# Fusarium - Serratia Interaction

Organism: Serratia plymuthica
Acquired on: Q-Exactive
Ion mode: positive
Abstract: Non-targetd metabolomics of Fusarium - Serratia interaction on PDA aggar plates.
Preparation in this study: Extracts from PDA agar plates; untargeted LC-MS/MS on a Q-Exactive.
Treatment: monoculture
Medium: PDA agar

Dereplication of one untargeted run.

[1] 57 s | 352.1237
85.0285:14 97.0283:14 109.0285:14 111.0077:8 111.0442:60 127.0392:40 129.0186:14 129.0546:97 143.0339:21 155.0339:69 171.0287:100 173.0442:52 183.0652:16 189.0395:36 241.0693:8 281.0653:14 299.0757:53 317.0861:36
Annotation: The ion is C13H22NO10+.
Fragment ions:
- 85.0285 = C4H5O2+
- 97.0283 = C5H5O2+
- 109.0285 = C6H5O2+
- 111.0077 = C5H3O3+
- 111.0442 = C6H7O2+
- 127.0392 = C6H7O3+
- 129.0186 = C5H5O4+
- 129.0546 = C6H9O3+
- 143.0339 = C6H7O4+
- 155.0339 = C7H7O4+
- 171.0287 = C7H7O5+
- 173.0442 = C7H9O5+
- 183.0652 = C9H11O4+
- 189.0395 = C7H9O6+
- 281.0653 = C13H13O7+ (loss of H9NO3)
- 299.0757 = C13H15O8+ (loss of 2 H2O + NH3)
- 317.0861 = C13H17O9+ (loss of H2O + NH3)

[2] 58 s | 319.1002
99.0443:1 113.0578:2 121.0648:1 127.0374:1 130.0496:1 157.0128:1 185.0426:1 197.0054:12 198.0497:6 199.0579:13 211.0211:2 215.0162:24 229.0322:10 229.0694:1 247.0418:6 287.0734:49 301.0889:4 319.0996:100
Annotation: Likely formula C11H20O9 ([M+Na]+, ion C11H20NaO9+).
Fragment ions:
- 199.0579 = C7H12NaO5+
- 215.0162 = C6H8NaO7+
- 229.0322 = C7H10NaO7+ (loss of C4H10O2)
- 247.0418 = C7H12NaO8+ (loss of C4H8O)
- 287.0734 = C10H16NaO8+ (loss of CH4O)
- 301.0889 = C11H18NaO8+ (loss of H2O)
- 319.0996 = C11H20NaO9+ (precursor)

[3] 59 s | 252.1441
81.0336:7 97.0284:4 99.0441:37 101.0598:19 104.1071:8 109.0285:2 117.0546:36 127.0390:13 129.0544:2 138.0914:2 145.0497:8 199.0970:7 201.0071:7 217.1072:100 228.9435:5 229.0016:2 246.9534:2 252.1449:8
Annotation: Likely formula C10H18O6 ([M+NH4]+, ion C10H22NO6+).
Fragment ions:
- 81.0336 = C5H5O+
- 97.0284 = C5H5O2+
- 99.0441 = C5H7O2+
- 101.0598 = C5H9O2+
- 117.0546 = C5H9O3+
- 127.0390 = C6H7O3+
- 199.0970 = C10H15O4+ (loss of 2 H2O + NH3)
- 217.1072 = C10H17O5+ (loss of H2O + NH3)
- 252.1449 = C10H22NO6+ (precursor)

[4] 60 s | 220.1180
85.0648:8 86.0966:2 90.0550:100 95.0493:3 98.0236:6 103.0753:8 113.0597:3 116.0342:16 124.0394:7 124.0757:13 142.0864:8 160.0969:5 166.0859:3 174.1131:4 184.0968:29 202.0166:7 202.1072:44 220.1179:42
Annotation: Likely formula C9H17NO5 ([M+H]+, ion C9H18NO5+).
Ranked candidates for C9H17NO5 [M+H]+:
- pantothenic acid, CC(C)(CO)C(O)C(=O)NCCC(=O)O (0.42)
- something else (0.58)
Fragment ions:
- 85.0648 = C5H9O+
- 90.0550 = C3H8NO2+
- 98.0236 = C4H4NO2+
- 103.0753 = C5H11O2+
- 116.0342 = C4H6NO3+
- 124.0394 = C6H6NO2+ (loss of C3H12O3)
- 124.0757 = C7H10NO+ (loss of C2H8O4)
- 142.0864 = C7H12NO2+ (loss of C2H6O3)
- 160.0969 = C7H14NO3+ (loss of C2H4O2)
- 174.1131 = C8H16NO3+ (loss of CH2O2)
- 184.0968 = C9H14NO3+ (loss of 2 H2O)
- 202.1072 = C9H16NO4+ (loss of H2O)
- 220.1179 = C9H18NO5+ (precursor)

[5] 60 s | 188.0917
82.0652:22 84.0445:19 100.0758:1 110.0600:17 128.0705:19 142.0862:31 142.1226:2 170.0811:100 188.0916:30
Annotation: Likely formula C8H13NO4 ([M+H]+, ion C8H14NO4+).
Fragment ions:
- 82.0652 = C5H8N+
- 84.0445 = C4H6NO+
- 110.0600 = C6H8NO+ (loss of C2H6O3)
- 128.0705 = C6H10NO2+ (loss of C2H4O2)
- 142.0862 = C7H12NO2+ (loss of CH2O2)
- 170.0811 = C8H12NO3+ (loss of H2O)
- 188.0916 = C8H14NO4+ (precursor)

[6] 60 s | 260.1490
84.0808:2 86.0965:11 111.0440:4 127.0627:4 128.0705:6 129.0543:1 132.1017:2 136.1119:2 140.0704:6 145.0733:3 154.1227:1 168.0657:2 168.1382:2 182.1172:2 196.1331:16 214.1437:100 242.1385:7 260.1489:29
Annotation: Likely formula C12H21NO5 ([M+H]+, ion C12H22NO5+). Likely class: Carboxylic acids and derivatives.
Fragment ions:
- 86.0965 = C5H12N+
- 128.0705 = C6H10NO2+
- 140.0704 = C7H10NO2+
- 196.1331 = C11H18NO2+ (loss of CH2O2 + H2O)
- 214.1437 = C11H20NO3+ (loss of CH2O2)
- 242.1385 = C12H20NO4+ (loss of H2O)
- 260.1489 = C12H22NO5+ (precursor)

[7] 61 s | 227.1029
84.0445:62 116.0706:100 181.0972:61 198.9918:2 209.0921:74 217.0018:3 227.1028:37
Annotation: Likely formula C10H14N2O4 ([M+H]+, ion C10H15N2O4+).
Ranked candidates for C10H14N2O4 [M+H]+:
- PyroGlu-Pro, O=C1CCC(C(=O)N2CCCC2C(=O)O)N1 (0.27)
- CC1=NC(C(=O)N2CCCC2C(=O)O)CO1 (0.05)
- Cyclo(Pro-Glu), O=C(O)CCC1NC(=O)C2CCCN2C1=O (0.03)
- something else (0.65)
Fragment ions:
- 84.0445 = C4H6NO+
- 116.0706 = C5H10NO2+
- 181.0972 = C9H13N2O2+ (loss of CH2O2)
- 209.0921 = C10H13N2O3+ (loss of H2O)
- 227.1028 = C10H15N2O4+ (precursor)

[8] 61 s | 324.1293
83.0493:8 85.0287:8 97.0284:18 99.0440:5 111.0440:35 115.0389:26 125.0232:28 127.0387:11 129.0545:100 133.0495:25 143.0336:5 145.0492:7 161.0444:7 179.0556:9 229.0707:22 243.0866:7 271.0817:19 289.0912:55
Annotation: Likely formula C12H18O9 ([M+NH4]+, ion C12H22NO9+).
Fragment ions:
- 83.0493 = C5H7O+
- 85.0287 = C4H5O2+
- 97.0284 = C5H5O2+
- 99.0440 = C5H7O2+
- 111.0440 = C6H7O2+
- 115.0389 = C5H7O3+
- 125.0232 = C6H5O3+
- 127.0387 = C6H7O3+
- 129.0545 = C6H9O3+
- 133.0495 = C5H9O4+
- 143.0336 = C6H7O4+
- 145.0492 = C6H9O4+
- 161.0444 = C6H9O5+
- 179.0556 = C6H11O6+
- 229.0707 = C10H13O6+ (loss of C2H9NO3)
- 243.0866 = C11H15O6+ (loss of CH7NO3)
- 271.0817 = C12H15O7+ (loss of 2 H2O + NH3)
- 289.0912 = C12H17O8+ (loss of H2O + NH3)

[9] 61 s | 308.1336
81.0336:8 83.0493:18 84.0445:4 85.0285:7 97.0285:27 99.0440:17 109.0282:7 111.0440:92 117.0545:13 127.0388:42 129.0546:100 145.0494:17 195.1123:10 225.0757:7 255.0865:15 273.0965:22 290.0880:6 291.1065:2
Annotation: Likely formula C12H18O8 ([M+NH4]+, ion C12H22NO8+).
Fragment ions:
- 81.0336 = C5H5O+
- 83.0493 = C5H7O+
- 85.0285 = C4H5O2+
- 97.0285 = C5H5O2+
- 99.0440 = C5H7O2+
- 109.0282 = C6H5O2+
- 111.0440 = C6H7O2+
- 117.0545 = C5H9O3+
- 127.0388 = C6H7O3+
- 129.0546 = C6H9O3+
- 145.0494 = C6H9O4+
- 225.0757 = C11H13O5+ (loss of CH9NO3)
- 255.0865 = C12H15O6+ (loss of 2 H2O + NH3)
- 273.0965 = C12H17O7+ (loss of H2O + NH3)

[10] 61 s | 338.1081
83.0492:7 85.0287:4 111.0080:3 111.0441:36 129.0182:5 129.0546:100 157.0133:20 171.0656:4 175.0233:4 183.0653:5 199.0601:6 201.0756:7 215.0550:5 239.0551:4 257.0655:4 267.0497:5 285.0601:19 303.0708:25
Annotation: The ion is C12H20NO10+.
Fragment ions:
- 83.0492 = C5H7O+
- 111.0441 = C6H7O2+
- 129.0182 = C5H5O4+
- 129.0546 = C6H9O3+
- 157.0133 = C6H5O5+
- 171.0656 = C8H11O4+
- 175.0233 = C6H7O6+
- 183.0653 = C9H11O4+
- 199.0601 = C9H11O5+
- 201.0756 = C9H13O5+
- 215.0550 = C9H11O6+
- 239.0551 = C11H11O6+ (loss of CH9NO4)
- 267.0497 = C12H11O7+ (loss of H9NO3)
- 285.0601 = C12H13O8+ (loss of 2 H2O + NH3)
- 303.0708 = C12H15O9+ (loss of H2O + NH3)

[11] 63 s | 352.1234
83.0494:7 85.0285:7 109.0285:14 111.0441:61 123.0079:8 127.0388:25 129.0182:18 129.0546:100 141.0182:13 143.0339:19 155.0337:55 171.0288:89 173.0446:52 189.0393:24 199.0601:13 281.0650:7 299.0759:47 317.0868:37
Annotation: The ion is C13H22NO10+.
Fragment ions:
- 83.0494 = C5H7O+
- 85.0285 = C4H5O2+
- 109.0285 = C6H5O2+
- 111.0441 = C6H7O2+
- 127.0388 = C6H7O3+
- 129.0182 = C5H5O4+
- 129.0546 = C6H9O3+
- 141.0182 = C6H5O4+
- 143.0339 = C6H7O4+
- 155.0337 = C7H7O4+
- 171.0288 = C7H7O5+
- 173.0446 = C7H9O5+
- 189.0393 = C7H9O6+
- 199.0601 = C9H11O5+
- 281.0650 = C13H13O7+ (loss of H9NO3)
- 299.0759 = C13H15O8+ (loss of 2 H2O + NH3)
- 317.0868 = C13H17O9+ (loss of H2O + NH3)

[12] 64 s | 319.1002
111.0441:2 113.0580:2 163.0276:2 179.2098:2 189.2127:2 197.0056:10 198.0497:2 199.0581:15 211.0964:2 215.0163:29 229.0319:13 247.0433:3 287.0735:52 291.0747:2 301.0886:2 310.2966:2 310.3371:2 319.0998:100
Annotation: Likely formula C11H20O9 ([M+Na]+, ion C11H20NaO9+).
Fragment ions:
- 199.0581 = C7H12NaO5+
- 215.0163 = C6H8NaO7+
- 229.0319 = C7H10NaO7+ (loss of C4H10O2)
- 247.0433 = C7H12NaO8+ (loss of C4H8O)
- 287.0735 = C10H16NaO8+ (loss of CH4O)
- 301.0886 = C11H18NaO8+ (loss of H2O)
- 319.0998 = C11H20NaO9+ (precursor)

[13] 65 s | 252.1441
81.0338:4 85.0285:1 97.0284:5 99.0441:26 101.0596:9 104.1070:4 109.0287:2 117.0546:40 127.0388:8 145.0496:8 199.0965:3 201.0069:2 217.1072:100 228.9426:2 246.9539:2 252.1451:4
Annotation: The ion is C10H22NO6+.
Fragment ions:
- 97.0284 = C5H5O2+
- 99.0441 = C5H7O2+
- 101.0596 = C5H9O2+
- 117.0546 = C5H9O3+
- 127.0388 = C6H7O3+
- 217.1072 = C10H17O5+ (loss of H2O + NH3)
- 252.1451 = C10H22NO6+ (precursor)

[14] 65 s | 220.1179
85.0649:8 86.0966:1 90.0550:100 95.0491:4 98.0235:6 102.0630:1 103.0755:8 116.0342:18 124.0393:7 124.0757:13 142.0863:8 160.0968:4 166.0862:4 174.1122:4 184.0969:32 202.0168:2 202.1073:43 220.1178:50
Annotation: Likely formula C9H17NO5 ([M+H]+, ion C9H18NO5+).
Ranked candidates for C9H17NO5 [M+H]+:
- pantothenic acid, CC(C)(CO)C(O)C(=O)NCCC(=O)O (0.43)
- something else (0.57)
Fragment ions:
- 85.0649 = C5H9O+
- 90.0550 = C3H8NO2+
- 98.0235 = C4H4NO2+
- 103.0755 = C5H11O2+
- 116.0342 = C4H6NO3+
- 124.0393 = C6H6NO2+ (loss of C3H12O3)
- 124.0757 = C7H10NO+ (loss of C2H8O4)
- 142.0863 = C7H12NO2+ (loss of C2H6O3)
- 184.0969 = C9H14NO3+ (loss of 2 H2O)
- 202.1073 = C9H16NO4+ (loss of H2O)
- 220.1178 = C9H18NO5+ (precursor)

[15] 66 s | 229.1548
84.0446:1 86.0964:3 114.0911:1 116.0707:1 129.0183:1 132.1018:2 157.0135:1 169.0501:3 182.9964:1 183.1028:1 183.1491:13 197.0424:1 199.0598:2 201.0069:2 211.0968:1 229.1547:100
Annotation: The ion is C11H21N2O3+. Another ion of the same compound would help confirm this.
Fragment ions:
- 86.0964 = C5H12N+
- 114.0911 = C6H12NO+
- 116.0707 = C5H10NO2+
- 132.1018 = C6H14NO2+ (loss of C5H7NO)
- 183.1491 = C10H19N2O+ (loss of CH2O2)
- 229.1547 = C11H21N2O3+ (precursor)

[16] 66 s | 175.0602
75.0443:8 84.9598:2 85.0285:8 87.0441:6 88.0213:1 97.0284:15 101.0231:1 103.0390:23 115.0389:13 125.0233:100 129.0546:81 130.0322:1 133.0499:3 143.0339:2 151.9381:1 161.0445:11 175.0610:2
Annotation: The ion is C7H11O5+.
Fragment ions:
- 75.0443 = C3H7O2+
- 85.0285 = C4H5O2+ (loss of C3H6O3)
- 87.0441 = C4H7O2+ (loss of C3H4O3)
- 97.0284 = C5H5O2+ (loss of C2H6O3)
- 103.0390 = C4H7O3+ (loss of C3H4O2)
- 115.0389 = C5H7O3+ (loss of C2H4O2)
- 125.0233 = C6H5O3+ (loss of CH6O2)
- 129.0546 = C6H9O3+ (loss of CH2O2)
- 161.0445 = C6H9O5+ (loss of CH2)
- 175.0610 = C7H11O5+ (precursor)

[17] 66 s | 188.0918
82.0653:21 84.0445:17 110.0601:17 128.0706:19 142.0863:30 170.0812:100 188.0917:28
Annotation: Likely formula C8H13NO4 ([M+H]+, ion C8H14NO4+).
Fragment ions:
- 82.0653 = C5H8N+
- 84.0445 = C4H6NO+
- 110.0601 = C6H8NO+ (loss of C2H6O3)
- 128.0706 = C6H10NO2+ (loss of C2H4O2)
- 142.0863 = C7H12NO2+ (loss of CH2O2)
- 170.0812 = C8H12NO3+ (loss of H2O)
- 188.0917 = C8H14NO4+ (precursor)

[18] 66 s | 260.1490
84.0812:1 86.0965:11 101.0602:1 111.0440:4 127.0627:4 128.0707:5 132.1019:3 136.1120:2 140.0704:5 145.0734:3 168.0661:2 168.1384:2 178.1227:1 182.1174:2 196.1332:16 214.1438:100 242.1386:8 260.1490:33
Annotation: Likely formula C12H21NO5 ([M+H]+, ion C12H22NO5+). Likely class: Carboxylic acids and derivatives.
Fragment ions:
- 86.0965 = C5H12N+
- 128.0707 = C6H10NO2+
- 140.0704 = C7H10NO2+
- 196.1332 = C11H18NO2+ (loss of CH2O2 + H2O)
- 214.1438 = C11H20NO3+ (loss of CH2O2)
- 242.1386 = C12H20NO4+ (loss of H2O)
- 260.1490 = C12H22NO5+ (precursor)

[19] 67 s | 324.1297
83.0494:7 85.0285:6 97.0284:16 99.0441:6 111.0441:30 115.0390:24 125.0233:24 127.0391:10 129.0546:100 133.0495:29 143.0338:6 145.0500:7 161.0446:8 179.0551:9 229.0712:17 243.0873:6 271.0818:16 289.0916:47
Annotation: Likely formula C12H18O9 ([M+NH4]+, ion C12H22NO9+).
Fragment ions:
- 83.0494 = C5H7O+
- 85.0285 = C4H5O2+
- 97.0284 = C5H5O2+
- 99.0441 = C5H7O2+
- 111.0441 = C6H7O2+
- 115.0390 = C5H7O3+
- 125.0233 = C6H5O3+
- 127.0391 = C6H7O3+
- 129.0546 = C6H9O3+
- 133.0495 = C5H9O4+
- 143.0338 = C6H7O4+
- 145.0500 = C6H9O4+
- 161.0446 = C6H9O5+
- 179.0551 = C6H11O6+
- 229.0712 = C10H13O6+ (loss of C2H9NO3)
- 243.0873 = C11H15O6+ (loss of CH7NO3)
- 271.0818 = C12H15O7+ (loss of 2 H2O + NH3)
- 289.0916 = C12H17O8+ (loss of H2O + NH3)

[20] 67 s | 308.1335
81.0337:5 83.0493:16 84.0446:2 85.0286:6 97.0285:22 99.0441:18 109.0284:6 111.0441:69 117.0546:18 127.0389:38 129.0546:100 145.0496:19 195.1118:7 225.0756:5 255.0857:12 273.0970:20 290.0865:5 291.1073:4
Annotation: Likely formula C12H18O8 ([M+NH4]+, ion C12H22NO8+).
Fragment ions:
- 81.0337 = C5H5O+
- 83.0493 = C5H7O+
- 85.0286 = C4H5O2+
- 97.0285 = C5H5O2+
- 99.0441 = C5H7O2+
- 109.0284 = C6H5O2+
- 111.0441 = C6H7O2+
- 117.0546 = C5H9O3+
- 127.0389 = C6H7O3+
- 129.0546 = C6H9O3+
- 145.0496 = C6H9O4+
- 225.0756 = C11H13O5+ (loss of CH9NO3)
- 255.0857 = C12H15O6+ (loss of 2 H2O + NH3)
- 273.0970 = C12H17O7+ (loss of H2O + NH3)
- 291.1073 = C12H19O8+ (loss of NH3)

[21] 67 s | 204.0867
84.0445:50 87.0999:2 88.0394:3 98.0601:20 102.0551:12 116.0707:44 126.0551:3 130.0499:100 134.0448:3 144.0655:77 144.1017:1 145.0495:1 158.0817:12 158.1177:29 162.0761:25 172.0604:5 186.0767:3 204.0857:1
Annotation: Likely formula C8H13NO5 ([M+H]+, ion C8H14NO5+). Likely class: Carboxylic acids and derivatives.
Fragment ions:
- 84.0445 = C4H6NO+
- 98.0601 = C5H8NO+
- 102.0551 = C4H8NO2+
- 116.0707 = C5H10NO2+ (loss of C3H4O3)
- 130.0499 = C5H8NO3+ (loss of C3H6O2)
- 144.0655 = C6H10NO3+ (loss of C2H4O2)
- 158.0817 = C7H12NO3+ (loss of CH2O2)
- 162.0761 = C6H12NO4+ (loss of C2H2O)
- 172.0604 = C7H10NO4+ (loss of CH4O)
- 204.0857 = C8H14NO5+ (precursor)

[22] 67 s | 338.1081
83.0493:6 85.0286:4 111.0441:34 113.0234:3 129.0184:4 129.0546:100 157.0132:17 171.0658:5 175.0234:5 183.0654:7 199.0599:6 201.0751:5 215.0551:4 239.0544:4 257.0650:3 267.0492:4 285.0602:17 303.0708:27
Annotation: The ion is C12H20NO10+.
Fragment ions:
- 83.0493 = C5H7O+
- 111.0441 = C6H7O2+
- 129.0546 = C6H9O3+
- 157.0132 = C6H5O5+
- 171.0658 = C8H11O4+
- 175.0234 = C6H7O6+
- 183.0654 = C9H11O4+
- 199.0599 = C9H11O5+
- 201.0751 = C9H13O5+
- 285.0602 = C12H13O8+ (loss of 2 H2O + NH3)
- 303.0708 = C12H15O9+ (loss of H2O + NH3)

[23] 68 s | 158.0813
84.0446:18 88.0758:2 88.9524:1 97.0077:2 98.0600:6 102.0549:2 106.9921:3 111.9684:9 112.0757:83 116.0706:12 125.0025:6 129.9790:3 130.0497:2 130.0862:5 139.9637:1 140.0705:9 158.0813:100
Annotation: Likely formula C7H11NO3 ([M+H]+, ion C7H12NO3+).
Ranked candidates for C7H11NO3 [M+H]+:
- N-acetylproline, CC(=O)N1CCCC1C(=O)O (0.17)
- something else (0.83)
Fragment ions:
- 84.0446 = C4H6NO+ (loss of C3H6O2)
- 98.0600 = C5H8NO+ (loss of C2H4O2)
- 112.0757 = C6H10NO+ (loss of CH2O2)
- 116.0706 = C5H10NO2+ (loss of C2H2O)
- 130.0862 = C6H12NO2+ (loss of CO)
- 140.0705 = C7H10NO2+ (loss of H2O)
- 158.0813 = C7H12NO3+ (precursor)

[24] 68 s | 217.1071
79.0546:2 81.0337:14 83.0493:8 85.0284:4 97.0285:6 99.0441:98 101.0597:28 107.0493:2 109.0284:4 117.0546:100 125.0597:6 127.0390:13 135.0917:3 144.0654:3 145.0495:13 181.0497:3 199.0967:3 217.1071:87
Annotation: The ion is C10H17O5+.
Fragment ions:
- 81.0337 = C5H5O+
- 83.0493 = C5H7O+
- 97.0285 = C5H5O2+
- 99.0441 = C5H7O2+
- 101.0597 = C5H9O2+
- 117.0546 = C5H9O3+
- 125.0597 = C7H9O2+ (loss of C3H8O3)
- 127.0390 = C6H7O3+ (loss of C4H10O2)
- 145.0495 = C6H9O4+ (loss of C4H8O)
- 217.1071 = C10H17O5+ (precursor)

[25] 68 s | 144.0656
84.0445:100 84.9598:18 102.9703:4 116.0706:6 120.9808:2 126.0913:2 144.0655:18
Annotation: The ion is C6H10NO3+. Likely class: Carboxylic acids and derivatives.
Ranked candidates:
- Methyl L-pyroglutamate, COC(=O)C1CCC(O)=N1 as [M+H]+ (0.19)
- Glutamic acid gamma methyl ester, COC(=O)CCC(N)C(=O)O as [M+H-H2O]+ (0.05)
- methyl glutamate, COC(=O)C(N)CCC(=O)O as [M+H-H2O]+ (0.04)
- something else (0.72)
Fragment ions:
- 84.0445 = C4H6NO+ (loss of C2H4O2)
- 116.0706 = C5H10NO2+ (loss of CO)
- 144.0655 = C6H10NO3+ (precursor)

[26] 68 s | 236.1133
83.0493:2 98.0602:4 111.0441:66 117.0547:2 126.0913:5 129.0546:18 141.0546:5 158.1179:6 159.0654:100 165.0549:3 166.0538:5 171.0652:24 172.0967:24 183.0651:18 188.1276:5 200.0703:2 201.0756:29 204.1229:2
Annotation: The ion is C9H18NO6+.
Fragment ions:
- 111.0441 = C6H7O2+
- 129.0546 = C6H9O3+
- 141.0546 = C7H9O3+ (loss of C2H9NO3)
- 158.1179 = C8H16NO2+ (loss of CH2O4)
- 159.0654 = C7H11O4+ (loss of C2H7NO2)
- 171.0652 = C8H11O4+ (loss of CH7NO2)
- 172.0967 = C8H14NO3+ (loss of CH2O2 + H2O)
- 183.0651 = C9H11O4+ (loss of 2 H2O + NH3)
- 201.0756 = C9H13O5+ (loss of H2O + NH3)

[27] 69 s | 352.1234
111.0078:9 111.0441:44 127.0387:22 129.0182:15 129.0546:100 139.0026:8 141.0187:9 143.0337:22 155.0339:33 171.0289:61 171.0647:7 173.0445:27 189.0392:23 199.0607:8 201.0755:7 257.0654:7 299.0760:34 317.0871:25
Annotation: The ion is C13H22NO10+.
Fragment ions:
- 111.0078 = C5H3O3+
- 111.0441 = C6H7O2+
- 127.0387 = C6H7O3+
- 129.0182 = C5H5O4+
- 129.0546 = C6H9O3+
- 141.0187 = C6H5O4+
- 143.0337 = C6H7O4+
- 155.0339 = C7H7O4+
- 171.0289 = C7H7O5+
- 171.0647 = C8H11O4+
- 173.0445 = C7H9O5+
- 189.0392 = C7H9O6+
- 199.0607 = C9H11O5+
- 201.0755 = C9H13O5+
- 257.0654 = C11H13O7+ (loss of C2H9NO3)
- 299.0760 = C13H15O8+ (loss of 2 H2O + NH3)
- 317.0871 = C13H17O9+ (loss of H2O + NH3)

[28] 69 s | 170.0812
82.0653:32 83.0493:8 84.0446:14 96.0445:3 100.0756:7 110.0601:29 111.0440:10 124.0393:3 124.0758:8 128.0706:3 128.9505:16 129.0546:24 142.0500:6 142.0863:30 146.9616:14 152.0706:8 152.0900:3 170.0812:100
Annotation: The ion is C8H12NO3+.
Fragment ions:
- 82.0653 = C5H8N+ (loss of C3H4O3)
- 83.0493 = C5H7O+ (loss of C3H5NO2)
- 84.0446 = C4H6NO+ (loss of C4H6O2)
- 96.0445 = C5H6NO+ (loss of C3H6O2)
- 100.0756 = C5H10NO+ (loss of C3H2O2)
- 110.0601 = C6H8NO+ (loss of C2H4O2)
- 111.0440 = C6H7O2+ (loss of C2H5NO)
- 124.0393 = C6H6NO2+ (loss of C2H6O)
- 124.0758 = C7H10NO+ (loss of CH2O2)
- 128.0706 = C6H10NO2+ (loss of C2H2O)
- 129.0546 = C6H9O3+ (loss of C2H3N)
- 142.0500 = C6H8NO3+ (loss of C2H4)
- 142.0863 = C7H12NO2+ (loss of CO)
- 152.0706 = C8H10NO2+ (loss of H2O)
- 170.0812 = C8H12NO3+ (precursor)

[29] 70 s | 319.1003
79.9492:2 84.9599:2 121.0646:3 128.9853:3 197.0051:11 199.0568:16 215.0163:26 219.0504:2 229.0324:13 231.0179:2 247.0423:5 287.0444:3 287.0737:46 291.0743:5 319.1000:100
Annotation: Likely formula C11H20O9 ([M+Na]+, ion C11H20NaO9+).
Fragment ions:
- 121.0646 = C8H9O+
- 199.0568 = C7H12NaO5+
- 215.0163 = C6H8NaO7+
- 219.0504 = C8H11O7+
- 229.0324 = C7H10NaO7+ (loss of C4H10O2)
- 247.0423 = C7H12NaO8+ (loss of C4H8O)
- 287.0737 = C10H16NaO8+ (loss of CH4O)
- 319.1000 = C11H20NaO9+ (precursor)
